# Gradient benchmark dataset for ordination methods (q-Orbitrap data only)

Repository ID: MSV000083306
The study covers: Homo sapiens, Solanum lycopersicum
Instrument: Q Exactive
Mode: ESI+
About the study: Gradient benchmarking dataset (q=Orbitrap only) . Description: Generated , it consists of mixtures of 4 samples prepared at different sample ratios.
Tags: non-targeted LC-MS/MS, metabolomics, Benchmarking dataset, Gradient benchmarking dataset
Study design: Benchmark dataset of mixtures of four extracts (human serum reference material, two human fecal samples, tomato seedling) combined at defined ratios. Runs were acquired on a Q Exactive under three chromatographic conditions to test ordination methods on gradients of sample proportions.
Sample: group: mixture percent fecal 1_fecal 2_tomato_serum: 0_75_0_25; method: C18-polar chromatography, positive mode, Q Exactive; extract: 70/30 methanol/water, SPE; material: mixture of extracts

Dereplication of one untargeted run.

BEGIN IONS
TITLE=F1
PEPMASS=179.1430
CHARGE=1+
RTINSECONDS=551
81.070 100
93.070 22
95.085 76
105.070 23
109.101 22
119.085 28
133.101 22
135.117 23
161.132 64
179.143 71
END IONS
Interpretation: The ion is C12H19O+.
Peaks: 81.070 = C6H9+ (loss of C6H10O) | 93.070 = C7H9+ (loss of C5H10O) | 95.085 = C7H11+ (loss of C5H8O) | 105.070 = C8H9+ (loss of C4H10O) | 109.101 = C8H13+ (loss of C4H6O) | 119.085 = C9H11+ (loss of C3H8O) | 133.101 = C10H13+ (loss of C2H6O) | 135.117 = C10H15+ (loss of C2H4O) | 161.132 = C12H17+ (loss of H2O) | 179.143 = C12H19O+ precursor

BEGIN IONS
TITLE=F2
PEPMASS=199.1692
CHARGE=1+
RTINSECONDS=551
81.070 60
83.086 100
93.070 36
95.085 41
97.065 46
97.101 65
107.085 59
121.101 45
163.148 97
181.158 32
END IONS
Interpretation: Likely formula C12H22O2 ([M+H]+, ion C12H23O2+).
Peaks: 81.070 = C6H9+ | 83.086 = C6H11+ | 93.070 = C7H9+ | 95.085 = C7H11+ | 97.065 = C6H9O+ | 97.101 = C7H13+ | 107.085 = C8H11+ (loss of C4H12O2) | 121.101 = C9H13+ (loss of C3H10O2) | 163.148 = C12H19+ (loss of 2 H2O) | 181.158 = C12H21O+ (loss of H2O)

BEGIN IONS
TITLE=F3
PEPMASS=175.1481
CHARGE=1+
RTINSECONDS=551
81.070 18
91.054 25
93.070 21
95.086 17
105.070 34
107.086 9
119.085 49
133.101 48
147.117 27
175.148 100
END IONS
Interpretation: The ion is C13H19+.
Peaks: 81.070 = C6H9+ (loss of C7H10) | 91.054 = C7H7+ (loss of C6H12) | 93.070 = C7H9+ (loss of C6H10) | 95.086 = C7H11+ (loss of C6H8) | 105.070 = C8H9+ (loss of C5H10) | 107.086 = C8H11+ (loss of C5H8) | 119.085 = C9H11+ (loss of C4H8) | 133.101 = C10H13+ (loss of C3H6) | 147.117 = C11H15+ (loss of C2H4) | 175.148 = C13H19+ precursor

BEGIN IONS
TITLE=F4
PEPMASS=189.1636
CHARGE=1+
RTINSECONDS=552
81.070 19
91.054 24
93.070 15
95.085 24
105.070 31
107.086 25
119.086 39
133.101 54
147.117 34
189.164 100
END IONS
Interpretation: The ion is C14H21+.
Peaks: 81.070 = C6H9+ | 91.054 = C7H7+ (loss of C7H14) | 93.070 = C7H9+ (loss of C7H12) | 95.085 = C7H11+ (loss of C7H10) | 105.070 = C8H9+ (loss of C6H12) | 107.086 = C8H11+ (loss of C6H10) | 119.086 = C9H11+ (loss of C5H10) | 133.101 = C10H13+ (loss of C4H8) | 147.117 = C11H15+ (loss of C3H6) | 189.164 = C14H21+ precursor

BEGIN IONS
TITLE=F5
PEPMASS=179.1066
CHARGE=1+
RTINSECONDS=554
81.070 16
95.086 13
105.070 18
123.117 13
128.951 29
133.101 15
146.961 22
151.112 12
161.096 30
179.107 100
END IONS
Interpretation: The ion is C11H15O2+.
Peaks: 81.070 = C6H9+ (loss of C5H6O2) | 95.086 = C7H11+ (loss of C4H4O2) | 105.070 = C8H9+ (loss of C3H6O2) | 123.117 = C9H15+ (loss of C2O2) | 133.101 = C10H13+ (loss of CH2O2) | 151.112 = C10H15O+ (loss of CO) | 161.096 = C11H13O+ (loss of H2O) | 179.107 = C11H15O2+ precursor

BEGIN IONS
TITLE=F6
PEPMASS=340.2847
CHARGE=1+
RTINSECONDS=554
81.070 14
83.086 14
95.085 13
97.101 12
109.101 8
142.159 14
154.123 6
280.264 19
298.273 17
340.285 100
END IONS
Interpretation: Best ion formula, uncertain: C20H38NO3+.
Peaks: 81.070 = C6H9+ | 83.086 = C6H11+ | 95.085 = C7H11+ | 97.101 = C7H13+ | 109.101 = C8H13+ | 142.159 = C9H20N+ | 154.123 = C9H16NO+ | 280.264 = C18H34NO+ (loss of C2H4O2) | 298.273 = C18H36NO2+ (loss of C2H2O) | 340.285 = C20H38NO3+ precursor

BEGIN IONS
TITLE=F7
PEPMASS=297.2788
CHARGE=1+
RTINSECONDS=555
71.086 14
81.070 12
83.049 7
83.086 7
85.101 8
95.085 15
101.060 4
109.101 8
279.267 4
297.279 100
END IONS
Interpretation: The ion is C19H37O2+.
Peaks: 71.086 = C5H11+ | 81.070 = C6H9+ | 83.049 = C5H7O+ | 83.086 = C6H11+ | 85.101 = C6H13+ | 95.085 = C7H11+ | 101.060 = C5H9O2+ | 109.101 = C8H13+ | 279.267 = C19H35O+ (loss of H2O) | 297.279 = C19H37O2+ precursor

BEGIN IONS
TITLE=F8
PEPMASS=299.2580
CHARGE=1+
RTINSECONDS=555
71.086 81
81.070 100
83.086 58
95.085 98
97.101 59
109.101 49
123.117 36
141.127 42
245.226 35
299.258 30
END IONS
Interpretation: The ion is C18H35O3+.
Peaks: 71.086 = C5H11+ | 81.070 = C6H9+ | 83.086 = C6H11+ | 95.085 = C7H11+ | 97.101 = C7H13+ | 109.101 = C8H13+ | 123.117 = C9H15+ | 141.127 = C9H17O+ | 245.226 = C18H29+ (loss of 3 H2O) | 299.258 = C18H35O3+ precursor

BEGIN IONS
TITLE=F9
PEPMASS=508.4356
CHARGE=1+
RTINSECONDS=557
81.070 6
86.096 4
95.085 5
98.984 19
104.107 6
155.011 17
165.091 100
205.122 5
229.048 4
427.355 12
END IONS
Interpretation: The ion is C31H58NO4+.
Peaks: 81.070 = C6H9+ | 95.085 = C7H11+ | 165.091 = C10H13O2+ | 205.122 = C13H17O2+ | 427.355 = C29H47O2+ (loss of C2H11NO2)

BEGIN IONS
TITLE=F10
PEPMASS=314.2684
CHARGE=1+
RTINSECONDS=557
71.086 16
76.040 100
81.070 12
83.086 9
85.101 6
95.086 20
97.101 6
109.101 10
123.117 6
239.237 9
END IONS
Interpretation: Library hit: N-palmitoylglycine; C18H35NO3; [M+H]+; CCCCCCCCCCCCCCCC(=O)NCC(=O)O. Branching and double-bond position are not determined by this spectrum.
Peaks: 76.040 = C2H6NO2+ | 81.070 = C6H9+ | 83.086 = C6H11+ | 85.101 = C6H13+ | 95.086 = C7H11+ | 97.101 = C7H13+ | 109.101 = C8H13+ | 123.117 = C9H15+ | 239.237 = C16H31O+ (loss of C2H5NO2)

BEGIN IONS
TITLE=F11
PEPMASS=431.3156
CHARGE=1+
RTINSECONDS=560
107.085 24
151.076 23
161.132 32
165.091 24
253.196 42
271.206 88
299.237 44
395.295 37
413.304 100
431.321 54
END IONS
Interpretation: [M+H]+ of C27H42O4. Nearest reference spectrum Hecogenin, CC1CCC2(OC1)OC1CC3C4CCC5CC(O)CCC5(C)C4CC(=O)C3(C)C1C2C; the fit is partial, so an isomer is as likely.
Peaks: 107.085 = C8H11+ | 161.132 = C12H17+ | 299.237 = C21H31O+ | 395.295 = C27H39O2+ (loss of 2 H2O) | 413.304 = C27H41O3+ (loss of H2O)

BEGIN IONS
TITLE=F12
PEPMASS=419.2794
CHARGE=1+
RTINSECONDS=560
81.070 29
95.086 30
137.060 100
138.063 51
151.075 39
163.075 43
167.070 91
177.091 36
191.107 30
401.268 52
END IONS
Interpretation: The ion is C25H39O5+.
Peaks: 81.070 = C6H9+ | 95.086 = C7H11+ | 137.060 = C8H9O2+ | 151.075 = C9H11O2+ | 163.075 = C10H11O2+ | 167.070 = C9H11O3+ | 177.091 = C11H13O2+ | 191.107 = C12H15O2+ | 401.268 = C25H37O4+ (loss of H2O)

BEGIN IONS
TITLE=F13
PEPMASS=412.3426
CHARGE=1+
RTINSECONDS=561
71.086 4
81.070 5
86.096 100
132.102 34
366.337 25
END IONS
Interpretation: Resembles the [M+H]+ spectrum of 3-hydroxyhexadecanoyl leucine (CCCCCCCCCCCCCC(O)CC(=O)NC(CC(C)C)C(=O)O, m/z 386.3265); the precursor differs by +C2H2. Ion C24H46NO4+, neutral C24H45NO4. Likely change: C2H2 more (two carbons and a double bond). The scaffold is a hypothesis.
Peaks: 71.086 = C5H11+ | 81.070 = C6H9+ | 86.096 = C5H12N+ | 132.102 = C6H14NO2+ | 366.337 = C23H44NO2+ (loss of CH2O2)

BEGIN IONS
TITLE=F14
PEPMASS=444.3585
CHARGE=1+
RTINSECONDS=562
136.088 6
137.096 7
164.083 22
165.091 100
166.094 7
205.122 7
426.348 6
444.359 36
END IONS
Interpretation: Formula only (level 4): C27H45N3O2, [M+H]+.
Peaks: 137.096 = C9H13O+ | 164.083 = C10H12O2+• | 165.091 = C10H13O2+ | 205.122 = C13H17O2+ | 426.348 = C27H44N3O+ (loss of H2O) | 444.359 = C27H46N3O2+ precursor

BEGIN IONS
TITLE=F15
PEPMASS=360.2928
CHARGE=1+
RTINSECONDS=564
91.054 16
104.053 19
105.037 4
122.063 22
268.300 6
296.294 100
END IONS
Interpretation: Likely formula C20H41NO2S ([M+H]+, ion C20H42NO2S+).
Peaks: 91.054 = C7H7+ | 104.053 = C4H10NS+ | 105.037 = C4H9OS+ | 122.063 = C4H12NOS+ | 268.300 = C18H38N+ (loss of C2H4O2S) | 296.294 = C19H38NO+ (loss of CH4OS)
Chance of each structure for C20H41NO2S [M+H]+: CCCCCCCCCCCCCCCC(=O)NCCCS(C)=O (in silico): 0.15 | other: 0.85

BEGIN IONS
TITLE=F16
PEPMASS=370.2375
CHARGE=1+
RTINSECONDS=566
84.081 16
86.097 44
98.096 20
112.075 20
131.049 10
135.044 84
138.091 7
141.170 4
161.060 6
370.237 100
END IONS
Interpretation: Likely formula C23H31NO3 ([M+H]+, ion C23H32NO3+). Class: Benzodioxoles.
Peaks: 84.081 = C5H10N+ | 86.097 = C5H12N+ | 98.096 = C6H12N+ | 112.075 = C6H10NO+ | 131.049 = C9H7O+ | 135.044 = C8H7O2+ | 138.091 = C8H12NO+ | 161.060 = C10H9O2+ | 370.237 = C23H32NO3+ precursor
Chance of each structure for C23H31NO3 [M+H]+: O=C(C=CCCCCCCC=Cc1ccc2c(c1)OCO2)N1CCCCC1: 0.47 | other: 0.53

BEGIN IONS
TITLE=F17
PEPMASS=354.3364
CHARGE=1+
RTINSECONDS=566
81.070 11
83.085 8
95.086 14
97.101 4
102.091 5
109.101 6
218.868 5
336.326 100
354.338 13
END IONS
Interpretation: The ion is C22H44NO2+.
Peaks: 81.070 = C6H9+ | 83.085 = C6H11+ | 95.086 = C7H11+ | 97.101 = C7H13+ | 102.091 = C5H12NO+ | 109.101 = C8H13+ | 336.326 = C22H42NO+ (loss of H2O) | 354.338 = C22H44NO2+ precursor

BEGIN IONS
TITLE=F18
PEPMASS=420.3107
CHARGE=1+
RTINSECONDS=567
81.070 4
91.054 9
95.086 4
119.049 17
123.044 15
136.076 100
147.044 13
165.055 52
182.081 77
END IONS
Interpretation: [M+H]+ of Tyr-C16:0 (C25H41NO4); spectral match. CCCCCCCCCCCCCCCC(=O)NC(Cc1ccc(O)cc1)C(=O)O Branching and double-bond position are not determined by this spectrum.
Peaks: 81.070 = C6H9+ | 91.054 = C7H7+ | 95.086 = C7H11+ | 119.049 = C8H7O+ | 123.044 = C7H7O2+ | 136.076 = C8H10NO+ | 147.044 = C9H7O2+ | 165.055 = C9H9O3+ | 182.081 = C9H12NO3+

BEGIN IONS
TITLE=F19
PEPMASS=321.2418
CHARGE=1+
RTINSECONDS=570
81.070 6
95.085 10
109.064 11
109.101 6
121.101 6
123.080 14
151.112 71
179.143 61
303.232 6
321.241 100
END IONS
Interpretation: The ion is C20H33O3+.
Peaks: 81.070 = C6H9+ | 95.085 = C7H11+ | 109.064 = C7H9O+ | 109.101 = C8H13+ | 121.101 = C9H13+ | 123.080 = C8H11O+ | 151.112 = C10H15O+ | 179.143 = C12H19O+ | 303.232 = C20H31O2+ (loss of H2O) | 321.241 = C20H33O3+ precursor

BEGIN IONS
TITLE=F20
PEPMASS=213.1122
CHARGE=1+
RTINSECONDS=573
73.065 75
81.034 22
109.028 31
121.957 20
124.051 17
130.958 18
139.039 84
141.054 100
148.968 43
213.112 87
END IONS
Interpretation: The ion is C11H17O4+.
Peaks: 73.065 = C4H9O+ | 81.034 = C5H5O+ | 109.028 = C6H5O2+ | 124.051 = C7H8O2+• | 139.039 = C7H7O3+ (loss of C4H10O) | 141.054 = C7H9O3+ (loss of C4H8O) | 213.112 = C11H17O4+ precursor
